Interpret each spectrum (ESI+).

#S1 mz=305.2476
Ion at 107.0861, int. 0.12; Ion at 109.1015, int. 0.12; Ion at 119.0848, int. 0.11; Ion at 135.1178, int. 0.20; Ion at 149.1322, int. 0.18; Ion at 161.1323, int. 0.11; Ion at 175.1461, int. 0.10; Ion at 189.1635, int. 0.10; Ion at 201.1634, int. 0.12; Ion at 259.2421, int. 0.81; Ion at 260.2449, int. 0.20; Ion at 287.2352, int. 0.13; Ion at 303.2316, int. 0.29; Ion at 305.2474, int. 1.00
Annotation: Ion formula C20H33O2+; adduct and structure open. Class: Prenol lipids. Confidence 1.00. Eluted at 7.5 min.
Annotated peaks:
  107.0861 C8H11+
  109.1015 C8H13+
  119.0848 C9H11+
  135.1178 C10H15+
  149.1322 C11H17+
  161.1323 C12H17+
  189.1635 C14H21+
  201.1634 C15H21+
  259.2421 C19H31+ (loss of CH2O2)
  287.2352 C20H31O+ (loss of H2O)
  305.2474 C20H33O2+ precursor

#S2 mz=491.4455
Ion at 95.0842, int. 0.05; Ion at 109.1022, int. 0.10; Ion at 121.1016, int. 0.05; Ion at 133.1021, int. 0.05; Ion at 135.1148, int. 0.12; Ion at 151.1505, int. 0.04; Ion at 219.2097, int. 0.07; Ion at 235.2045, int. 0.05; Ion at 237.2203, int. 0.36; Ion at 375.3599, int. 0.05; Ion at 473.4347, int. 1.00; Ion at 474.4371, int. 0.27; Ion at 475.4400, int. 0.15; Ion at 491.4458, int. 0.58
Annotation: Ion formula C32H59O3+; adduct and structure open. Confidence 0.90. Eluted at 7.8 min.
Annotated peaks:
  109.1022 C8H13+
  121.1016 C9H13+
  133.1021 C10H13+
  219.2097 C16H27+
  235.2045 C16H27O+
  237.2203 C16H29O+
  375.3599 C26H47O+
  473.4347 C32H57O2+ (loss of H2O)
  491.4458 C32H59O3+ precursor

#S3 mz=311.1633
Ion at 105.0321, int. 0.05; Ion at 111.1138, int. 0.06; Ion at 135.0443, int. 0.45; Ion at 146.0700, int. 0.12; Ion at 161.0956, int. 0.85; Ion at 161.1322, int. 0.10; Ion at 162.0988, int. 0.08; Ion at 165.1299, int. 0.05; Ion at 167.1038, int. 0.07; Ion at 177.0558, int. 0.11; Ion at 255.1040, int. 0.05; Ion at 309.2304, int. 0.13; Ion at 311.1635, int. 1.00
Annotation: C20H22O3, seen as [M+H]+; assigned to Avobenzone, COc1ccc(C(=O)CC(=O)c2ccc(C(C)(C)C)cc2)cc1. Class: Linear 1,3-diarylpropanoids. Confidence 0.94. Eluted at 7.8 min.
Annotated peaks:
  135.0443 C8H7O2+ methylenedioxybenzyl or methoxybenzoyl
  161.0956 C11H13O+ (piece *C(=O)c1ccc(C(C)(C)C)cc1)
  161.1322 C12H17+
  177.0558 C10H9O3+ (piece *C(=O)CC(=O)c1ccc(OC)cc1)
  311.1635 C20H23O3+ precursor
Ranked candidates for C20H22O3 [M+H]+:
  Avobenzone, COc1ccc(C(=O)CC(=O)c2ccc(C(C)(C)C)cc2)cc1 (0.94)
  other (0.06)

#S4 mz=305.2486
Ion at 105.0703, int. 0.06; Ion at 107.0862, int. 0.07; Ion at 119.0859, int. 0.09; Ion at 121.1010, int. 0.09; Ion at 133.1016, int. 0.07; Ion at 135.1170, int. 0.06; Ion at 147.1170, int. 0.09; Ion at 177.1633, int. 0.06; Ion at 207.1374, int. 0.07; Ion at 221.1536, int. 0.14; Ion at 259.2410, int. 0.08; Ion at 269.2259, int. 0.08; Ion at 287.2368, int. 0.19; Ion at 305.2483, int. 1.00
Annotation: Ion formula C20H33O2+; adduct and structure open. Class: Fatty Acyls. Confidence 1.00. Eluted at 8.0 min.
Annotated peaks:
  105.0703 C8H9+
  107.0862 C8H11+
  119.0859 C9H11+
  121.1010 C9H13+
  133.1016 C10H13+
  135.1170 C10H15+
  147.1170 C11H15+
  177.1633 C13H21+
  207.1374 C13H19O2+ (loss of C7H14)
  221.1536 C14H21O2+ (loss of C6H12)
  259.2410 C19H31+ (loss of CH2O2)
  269.2259 C20H29+ (loss of 2 H2O)
  287.2368 C20H31O+ (loss of H2O)
  305.2483 C20H33O2+ precursor

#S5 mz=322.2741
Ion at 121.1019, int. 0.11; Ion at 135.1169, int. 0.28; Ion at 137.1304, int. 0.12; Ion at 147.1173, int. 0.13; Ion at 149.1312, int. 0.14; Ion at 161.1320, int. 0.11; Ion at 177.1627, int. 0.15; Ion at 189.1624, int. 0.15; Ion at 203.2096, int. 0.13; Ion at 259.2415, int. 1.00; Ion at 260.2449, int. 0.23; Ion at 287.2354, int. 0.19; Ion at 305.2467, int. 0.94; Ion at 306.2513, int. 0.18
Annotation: Ion formula C20H36NO2+; adduct and structure open. Confidence 1.00. Eluted at 8.1 min.
Annotated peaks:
  121.1019 C9H13+
  135.1169 C10H15+
  147.1173 C11H15+
  161.1320 C12H17+
  177.1627 C13H21+
  189.1624 C14H21+
  259.2415 C19H31+ (loss of CH5NO2)
  287.2354 C20H31O+ (loss of H2O + NH3)
  305.2467 C20H33O2+ (loss of NH3)

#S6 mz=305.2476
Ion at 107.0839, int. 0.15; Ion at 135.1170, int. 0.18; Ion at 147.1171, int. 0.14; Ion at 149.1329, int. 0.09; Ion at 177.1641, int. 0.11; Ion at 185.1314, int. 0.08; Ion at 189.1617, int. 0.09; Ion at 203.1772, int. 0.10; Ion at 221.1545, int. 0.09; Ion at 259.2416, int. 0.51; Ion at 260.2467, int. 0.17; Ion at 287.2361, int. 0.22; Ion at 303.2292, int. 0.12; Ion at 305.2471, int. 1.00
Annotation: Ion formula C20H33O2+; adduct and structure open. Confidence 1.00. Eluted at 8.1 min.
Annotated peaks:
  135.1170 C10H15+
  147.1171 C11H15+
  149.1329 C11H17+
  177.1641 C13H21+
  221.1545 C14H21O2+ (loss of C6H12)
  259.2416 C19H31+ (loss of CH2O2)
  287.2361 C20H31O+ (loss of H2O)
  305.2471 C20H33O2+ precursor

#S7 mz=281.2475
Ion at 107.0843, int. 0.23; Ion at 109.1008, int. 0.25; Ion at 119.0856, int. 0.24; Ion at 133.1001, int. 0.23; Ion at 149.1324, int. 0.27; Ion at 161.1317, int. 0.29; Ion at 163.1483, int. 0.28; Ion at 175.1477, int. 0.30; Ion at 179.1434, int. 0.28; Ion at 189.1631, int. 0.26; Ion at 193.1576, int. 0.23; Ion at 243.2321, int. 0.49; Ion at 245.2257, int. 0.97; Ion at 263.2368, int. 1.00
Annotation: Ion formula C18H33O2+; adduct and structure open. Class: Fatty Acyls. Confidence 1.00. Eluted at 8.1 min.
Annotated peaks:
  109.1008 C8H13+
  119.0856 C9H11+
  133.1001 C10H13+
  149.1324 C11H17+
  163.1483 C12H19+
  179.1434 C12H19O+
  193.1576 C13H21O+ (loss of C5H12O)
  243.2321 C15H31O2+ (loss of C3H2)
  245.2257 C18H29+ (loss of 2 H2O)
  263.2368 C18H31O+ (loss of H2O)

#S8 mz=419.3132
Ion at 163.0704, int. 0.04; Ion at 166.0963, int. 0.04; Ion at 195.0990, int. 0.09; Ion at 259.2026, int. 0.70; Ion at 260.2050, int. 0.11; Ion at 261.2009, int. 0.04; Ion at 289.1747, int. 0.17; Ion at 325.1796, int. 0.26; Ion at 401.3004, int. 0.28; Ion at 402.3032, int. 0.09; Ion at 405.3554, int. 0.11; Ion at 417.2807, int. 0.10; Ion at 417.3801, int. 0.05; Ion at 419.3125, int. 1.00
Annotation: Not annotated. Eluted at 8.7 min.

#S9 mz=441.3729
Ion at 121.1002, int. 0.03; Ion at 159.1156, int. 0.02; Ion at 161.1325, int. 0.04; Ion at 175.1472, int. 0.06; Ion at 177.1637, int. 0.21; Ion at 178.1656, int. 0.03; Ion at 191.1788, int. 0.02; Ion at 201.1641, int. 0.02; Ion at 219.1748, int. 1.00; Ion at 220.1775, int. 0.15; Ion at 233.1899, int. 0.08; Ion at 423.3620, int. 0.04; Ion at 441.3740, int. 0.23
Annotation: Ion formula C30H49O2+; adduct and structure open. Confidence 0.99. Eluted at 8.7 min.
Annotated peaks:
  175.1472 C13H19+
  177.1637 C13H21+
  219.1748 C15H23O+
  233.1899 C16H25O+
  441.3740 C30H49O2+ precursor

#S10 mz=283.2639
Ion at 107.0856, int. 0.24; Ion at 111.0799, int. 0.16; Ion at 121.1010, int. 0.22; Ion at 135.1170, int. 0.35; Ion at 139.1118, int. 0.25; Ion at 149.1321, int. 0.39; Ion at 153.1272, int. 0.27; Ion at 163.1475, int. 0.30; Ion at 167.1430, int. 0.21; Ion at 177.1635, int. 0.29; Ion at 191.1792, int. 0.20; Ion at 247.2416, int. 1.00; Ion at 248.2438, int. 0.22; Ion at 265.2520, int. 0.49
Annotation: Ion formula C18H35O2+; adduct and structure open. Confidence 1.00. Eluted at 8.9 min.
Annotated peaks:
  107.0856 C8H11+
  111.0799 C7H11O+
  121.1010 C9H13+
  135.1170 C10H15+
  139.1118 C9H15O+
  149.1321 C11H17+
  153.1272 C10H17O+
  167.1430 C11H19O+
  247.2416 C18H31+ (loss of 2 H2O)
  265.2520 C18H33O+ (loss of H2O)

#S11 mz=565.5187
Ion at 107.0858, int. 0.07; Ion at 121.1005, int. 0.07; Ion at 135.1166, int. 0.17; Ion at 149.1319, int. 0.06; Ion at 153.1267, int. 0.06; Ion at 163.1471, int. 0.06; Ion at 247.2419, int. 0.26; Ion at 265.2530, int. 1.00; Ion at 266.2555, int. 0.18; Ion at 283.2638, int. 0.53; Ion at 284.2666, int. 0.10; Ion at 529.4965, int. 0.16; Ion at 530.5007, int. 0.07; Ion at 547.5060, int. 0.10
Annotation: Ion formula C36H69O4+; adduct and structure open. Class: Fatty Acyls. Confidence 1.00. Eluted at 8.9 min.
Annotated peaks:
  107.0858 C8H11+
  121.1005 C9H13+
  135.1166 C10H15+
  149.1319 C11H17+
  153.1267 C10H17O+
  163.1471 C12H19+
  247.2419 C18H31+
  265.2530 C18H33O+
  283.2638 C18H35O2+
  529.4965 C36H65O2+ (loss of 2 H2O)
  547.5060 C36H67O3+ (loss of H2O)

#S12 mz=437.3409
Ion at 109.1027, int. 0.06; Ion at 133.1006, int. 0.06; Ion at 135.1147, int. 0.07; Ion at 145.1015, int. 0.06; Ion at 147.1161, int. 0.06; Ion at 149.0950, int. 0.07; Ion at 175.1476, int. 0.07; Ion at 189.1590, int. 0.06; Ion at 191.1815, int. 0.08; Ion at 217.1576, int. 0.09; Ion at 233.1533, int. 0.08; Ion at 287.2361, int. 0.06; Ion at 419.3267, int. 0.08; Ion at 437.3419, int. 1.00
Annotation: Ion formula C30H45O2+; adduct and structure open. Class: Prenol lipids. Confidence 0.99. Eluted at 9.4 min.
Annotated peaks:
  133.1006 C10H13+
  145.1015 C11H13+
  147.1161 C11H15+
  149.0950 C10H13O+
  175.1476 C13H19+
  217.1576 C15H21O+
  233.1533 C15H21O2+
  287.2361 C20H31O+
  437.3419 C30H45O2+ precursor
Ranked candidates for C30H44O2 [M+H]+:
  CC1CCC2(C)CCC3(C)C(=CC(=O)C4C5(C)C=CC(=O)C(C)(C)C5CCC43C)C2C1C (in silico) (0.13)
  CC1(C)CCC2(C)CCC3(C)C(=CC(=O)C4C5(C)C=CC(=O)C(C)(C)C5CCC43C)C2C1 (in silico) (0.06)
  CC1(C)CCC2(C)CCC3(C)C(C(=O)C=C4C5(C)C=CC(=O)C(C)(C)C5CCC43C)C2C1 (0.03)
  other (0.78)

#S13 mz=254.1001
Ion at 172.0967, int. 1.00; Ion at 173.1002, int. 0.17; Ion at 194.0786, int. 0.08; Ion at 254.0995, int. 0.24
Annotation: Likely formula C10H17NO5 ([M+Na]+, ion C10H17NNaO5+). Class: Carboxylic acids and derivatives. Confidence 0.91. Eluted at 10.2 min.
Annotated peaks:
  172.0967 C8H14NO3+ (loss of C2H3NaO2)
  194.0786 C8H13NNaO3+ (loss of C2H4O2)
  254.0995 C10H17NNaO5+ precursor
Ranked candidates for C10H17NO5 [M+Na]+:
  2-[acetyl(2-acetyloxyethyl)amino]ethyl acetate, CC(=O)OCCN(CCOC(C)=O)C(C)=O (0.42)
  (2-acetamido-3-acetyloxybutyl) acetate, CC(=O)NC(COC(C)=O)C(C)OC(C)=O (0.04)
  CC(=O)OCC(COC(C)=O)N(C)C(C)=O (in silico) (0.03)
  other (0.51)

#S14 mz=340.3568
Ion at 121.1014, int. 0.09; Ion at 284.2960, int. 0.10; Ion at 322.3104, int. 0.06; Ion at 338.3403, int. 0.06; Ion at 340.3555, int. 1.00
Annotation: Ion formula C22H46NO+; adduct and structure open. Confidence 0.95. Eluted at 10.5 min.
Annotated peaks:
  121.1014 C9H13+
  284.2960 C18H38NO+ (loss of C4H8)
  340.3555 C22H46NO+ precursor

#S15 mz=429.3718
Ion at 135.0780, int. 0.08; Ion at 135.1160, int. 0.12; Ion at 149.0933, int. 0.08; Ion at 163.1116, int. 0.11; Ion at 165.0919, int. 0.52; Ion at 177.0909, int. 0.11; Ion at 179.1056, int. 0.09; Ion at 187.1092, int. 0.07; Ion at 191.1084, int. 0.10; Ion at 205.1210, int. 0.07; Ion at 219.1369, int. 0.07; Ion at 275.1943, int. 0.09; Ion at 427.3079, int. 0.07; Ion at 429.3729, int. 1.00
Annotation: Ion formula C29H49O2+; adduct and structure open. Class: Prenol lipids. Confidence 0.98. Eluted at 11.1 min.
Annotated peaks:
  135.1160 C10H15+
  163.1116 C11H15O+
  165.0919 C10H13O2+
  177.0909 C11H13O2+
  179.1056 C11H15O2+
  205.1210 C13H17O2+
  219.1369 C14H19O2+
  429.3729 C29H49O2+ precursor
Ranked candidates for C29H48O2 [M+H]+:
  Cc1c(C)c2c(c(C)c1O)CCC(C)(C=CCC(C)CCCC(C)CCCC(C)C)O2 (0.26)
  other (0.74)

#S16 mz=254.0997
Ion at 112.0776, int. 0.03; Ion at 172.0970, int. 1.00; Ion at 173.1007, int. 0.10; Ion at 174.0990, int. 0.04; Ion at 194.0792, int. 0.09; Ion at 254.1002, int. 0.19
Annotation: Likely formula C10H17NO5 ([M+Na]+, ion C10H17NNaO5+). Class: Carboxylic acids and derivatives. Confidence 0.91. Eluted at 11.3 min.
Annotated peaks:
  172.0970 C8H14NO3+ (loss of C2H3NaO2)
  194.0792 C8H13NNaO3+ (loss of C2H4O2)
  254.1002 C10H17NNaO5+ precursor
Ranked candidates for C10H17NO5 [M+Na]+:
  2-[acetyl(2-acetyloxyethyl)amino]ethyl acetate, CC(=O)OCCN(CCOC(C)=O)C(C)=O (0.42)
  (2-acetamido-3-acetyloxybutyl) acetate, CC(=O)NC(COC(C)=O)C(C)OC(C)=O (0.04)
  CC(=O)OCC(COC(C)=O)N(C)C(C)=O (in silico) (0.03)
  other (0.51)

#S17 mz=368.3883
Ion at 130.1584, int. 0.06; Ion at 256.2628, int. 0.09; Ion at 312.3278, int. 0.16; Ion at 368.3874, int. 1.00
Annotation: Likely formula C24H49NO ([M+H]+, ion C24H50NO+). Class: Fatty Acyls. Confidence 0.98. Eluted at 11.4 min.
Annotated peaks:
  130.1584 C8H20N+
  256.2628 C16H34NO+
  312.3278 C20H42NO+ (loss of C4H8)
  368.3874 C24H50NO+ precursor
Ranked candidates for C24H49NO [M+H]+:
  N,N-dibutylhexadecanamide, CCCCCCCCCCCCCCCC(=O)N(CCCC)CCCC (0.11)
  CCCCCCCCCCCCCCCC(=O)N(CC(C)C)CC(C)C (in silico) (0.05)
  other (0.84)

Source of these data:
Source: Cyanobacteria
Instrument: maXis
Data set: Cyanobacteria Plate 32 33 34
MassIVE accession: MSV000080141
